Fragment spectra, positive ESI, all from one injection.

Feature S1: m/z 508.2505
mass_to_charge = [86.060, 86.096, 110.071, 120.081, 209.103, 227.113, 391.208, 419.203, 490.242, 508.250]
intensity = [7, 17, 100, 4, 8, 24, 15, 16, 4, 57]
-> Likely formula C22H33N7O7 ([M+H]+, ion C22H34N7O7+). Likely class: Polypeptides. (p = 0.94). Observed at 94 s.
Annotated peaks: m/z 508.250 C22H34N7O7+ (precursor); m/z 419.203 C19H27N6O5+; m/z 391.208 C18H27N6O4+; m/z 227.113 C9H15N4O3+; m/z 209.103 C9H13N4O2+; m/z 120.081 C8H10N+; m/z 110.071 C5H8N3+; m/z 86.096 C5H12N+; m/z 86.060 C4H8NO+
Candidates for C22H33N7O7 [M+H]+, with the chance of each: CCC(C)C(NC(=O)CNC(=O)C1CCC(=O)N1)C(=O)NC(Cc1cnc[nH]1)C(=O)NC(C)C(=O)O (in silico) 21%; something else 79%

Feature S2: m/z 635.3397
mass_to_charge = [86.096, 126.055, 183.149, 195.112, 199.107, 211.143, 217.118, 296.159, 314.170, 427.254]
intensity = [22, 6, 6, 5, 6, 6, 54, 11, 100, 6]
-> Likely formula C30H46N6O9 ([M+H]+, ion C30H47N6O9+). Likely class: Polypeptides. (p = 0.94). Observed at 128 s.
Annotated peaks: m/z 427.254 C20H35N4O6+; m/z 314.170 C14H24N3O5+; m/z 296.159 C14H22N3O4+; m/z 217.118 C9H17N2O4+; m/z 211.143 C11H19N2O2+; m/z 199.107 C9H15N2O3+; m/z 195.112 C10H15N2O2+; m/z 183.149 C10H19N2O+; m/z 126.055 C6H8NO2+; m/z 86.096 C5H12N+
Candidates for C30H46N6O9 [M+H]+, with the chance of each: CC(C)CC(NC(=O)C1CCCN1C(=O)C1CCC(=O)N1)C(=O)N1CCCC1C(=O)N1CCCC1C(=O)NC(C(=O)O)C(C)O (in silico) 13%; CCC(C)C(NC(=O)C1CCCN1C(=O)C1CCC(=O)N1)C(=O)N1CCCC1C(=O)N1CCCC1C(=O)NC(C(=O)O)C(C)O (in silico) 3%; something else 84%

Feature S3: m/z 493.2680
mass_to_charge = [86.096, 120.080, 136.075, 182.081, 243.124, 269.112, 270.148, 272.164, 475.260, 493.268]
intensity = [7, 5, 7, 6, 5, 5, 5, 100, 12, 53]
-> Likely formula C29H36N2O5 ([M+H]+, ion C29H37N2O5+). (p = 0.84). Observed at 129 s.
Annotated peaks: m/z 493.268 C29H37N2O5+ (precursor); m/z 475.260 C29H35N2O4+; m/z 272.164 C17H22NO2+; m/z 270.148 C17H20NO2+; m/z 269.112 C12H17N2O5+; m/z 182.081 C9H12NO3+; m/z 136.075 C8H10NO+; m/z 120.080 C8H10N+; m/z 86.096 C5H12N+
Candidates for C29H36N2O5 [M+H]+, with the chance of each: CCC1C[N+]2([O-])CCc3cc(OC)c(OC)cc3C2CC1Cc1nccc2cc(OC)c(OC)cc12 (in silico) 13%; CCC1CN2CCc3cc(OC)c(OC)cc3C2CC1Cc1c2cc(OC)c(OC)cc2cc[n+]1[O-] (in silico) 5%; something else 82%

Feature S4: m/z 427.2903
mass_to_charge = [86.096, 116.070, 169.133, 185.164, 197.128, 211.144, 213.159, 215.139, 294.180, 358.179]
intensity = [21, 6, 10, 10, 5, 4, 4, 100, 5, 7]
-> Likely formula C21H38N4O5 ([M+H]+, ion C21H39N4O5+). Likely class: Polypeptides. (p = 0.96). Observed at 130 s.
Annotated peaks: m/z 294.180 C15H24N3O3+; m/z 215.139 C10H19N2O3+; m/z 213.159 C11H21N2O2+; m/z 211.144 C11H19N2O2+; m/z 197.128 C10H17N2O2+; m/z 185.164 C10H21N2O+; m/z 169.133 C9H17N2O+; m/z 116.070 C5H10NO2+; m/z 86.096 C5H12N+
Candidates for C21H38N4O5 [M+H]+, with the chance of each: CC(C)CC(NC(=O)C(N)C(C)C)C(=O)N1CCCC1C(=O)NC(C(=O)O)C(C)C 30%; CCC(C)C(NC(=O)C(N)C(C)C)C(=O)N1CCCC1C(=O)NC(C(=O)O)C(C)C (in silico) 6%; CC(C)CC(N)C(=O)NC(C(=O)N1CCCC1C(=O)NC(C(=O)O)C(C)C)C(C)C (in silico) 3%; CCC(C)C(N)C(=O)NC(C(=O)N1CCCC1C(=O)NC(C(=O)O)C(C)C)C(C)C (in silico) 3%; something else 58%

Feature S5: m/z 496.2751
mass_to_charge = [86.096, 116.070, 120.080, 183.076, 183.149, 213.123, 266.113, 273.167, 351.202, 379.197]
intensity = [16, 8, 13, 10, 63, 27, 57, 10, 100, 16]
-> Likely formula C23H37N5O7 ([M+H]+, ion C23H38N5O7+). Likely class: Polypeptides. (p = 0.94). Observed at 137 s.
Annotated peaks: m/z 379.197 C18H27N4O5+; m/z 351.202 C17H27N4O4+; m/z 266.113 C12H16N3O4+; m/z 213.123 C10H17N2O3+; m/z 183.149 C10H19N2O+; m/z 183.076 C8H11N2O3+; m/z 120.080 C8H10N+; m/z 116.070 C5H10NO2+; m/z 86.096 C5H12N+
Candidates for C23H37N5O7 [M+H]+, with the chance of each: CCC(C)C(NC(=O)C1CCCN1C(=O)CNC(=O)C1CCC(=O)N1)C(=O)NC(C(=O)O)C(C)C (in silico) 15%; CC(C)CC(NC(=O)C1CCCN1C(=O)CNC(=O)C1CCC(=O)N1)C(=O)NC(C(=O)O)C(C)C (in silico) 4%; something else 81%

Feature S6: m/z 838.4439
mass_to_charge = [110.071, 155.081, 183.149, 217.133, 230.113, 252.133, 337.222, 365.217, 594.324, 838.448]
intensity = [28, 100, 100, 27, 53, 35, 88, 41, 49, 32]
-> Likely formula C41H59N9O10 ([M+H]+, ion C41H60N9O10+). Likely class: Peptidomimetics. (p = 0.93). Observed at 144 s.
Annotated peaks: m/z 838.448 C41H60N9O10+ (precursor); m/z 252.133 C12H18N3O3+; m/z 230.113 C9H16N3O4+; m/z 217.133 C13H17N2O+; m/z 183.149 C10H19N2O+; m/z 155.081 C7H11N2O2+; m/z 110.071 C5H8N3+
Candidates for C41H59N9O10 [M+H]+, with the chance of each: CCC(C)C(NC(=O)C1CCCN1C(=O)CNC(=O)C1CCCN1C(=O)C(Cc1ccccc1)NC(=O)C1CCCN1)C(=O)N1CCCC1C(=O)NC(CC(N)=O)C(=O)O 45%; CC(C)CC(NC(=O)C1CCCN1C(=O)CNC(=O)C1CCCN1C(=O)C(Cc1ccccc1)NC(=O)C1CCCN1)C(=O)N1CCCC1C(=O)NC(CC(N)=O)C(=O)O (in silico) 4%; something else 51%

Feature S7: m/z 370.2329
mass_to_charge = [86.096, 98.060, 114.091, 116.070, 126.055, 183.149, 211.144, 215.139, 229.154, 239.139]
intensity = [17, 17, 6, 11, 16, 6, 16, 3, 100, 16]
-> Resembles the [M+H]+ spectrum of diprotin A (CCC(C)C(N)C(=O)N1CCCC1C(=O)NC(C(=O)O)C(C)CC, m/z 342.2387); the precursor differs by +CO. Ion C18H32N3O5+, neutral C18H31N3O5. Treat the relationship as a lead only. Observed at 168 s.
Annotated peaks: m/z 239.139 C12H19N2O3+; m/z 229.154 C11H21N2O3+; m/z 211.144 C11H19N2O2+; m/z 183.149 C10H19N2O+; m/z 126.055 C6H8NO2+; m/z 116.070 C5H10NO2+; m/z 114.091 C6H12NO+; m/z 98.060 C5H8NO+; m/z 86.096 C5H12N+

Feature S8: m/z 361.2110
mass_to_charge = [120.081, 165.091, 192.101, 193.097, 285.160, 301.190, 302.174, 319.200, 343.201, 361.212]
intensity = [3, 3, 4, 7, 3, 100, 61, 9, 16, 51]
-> Likely formula C20H28N2O4 ([M+H]+, ion C20H29N2O4+). (p = 0.93). Observed at 175 s.
Annotated peaks: m/z 361.212 C20H29N2O4+ (precursor); m/z 343.201 C20H27N2O3+; m/z 319.200 C18H27N2O3+; m/z 302.174 C18H24NO3+; m/z 301.190 C18H25N2O2+; m/z 193.097 C10H13N2O2+

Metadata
Source: Homo sapiens
Instrument: Q Exactive
This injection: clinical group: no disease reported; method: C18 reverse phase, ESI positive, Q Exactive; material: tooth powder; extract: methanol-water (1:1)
Dataset: phase2 1000 teeth
MassIVE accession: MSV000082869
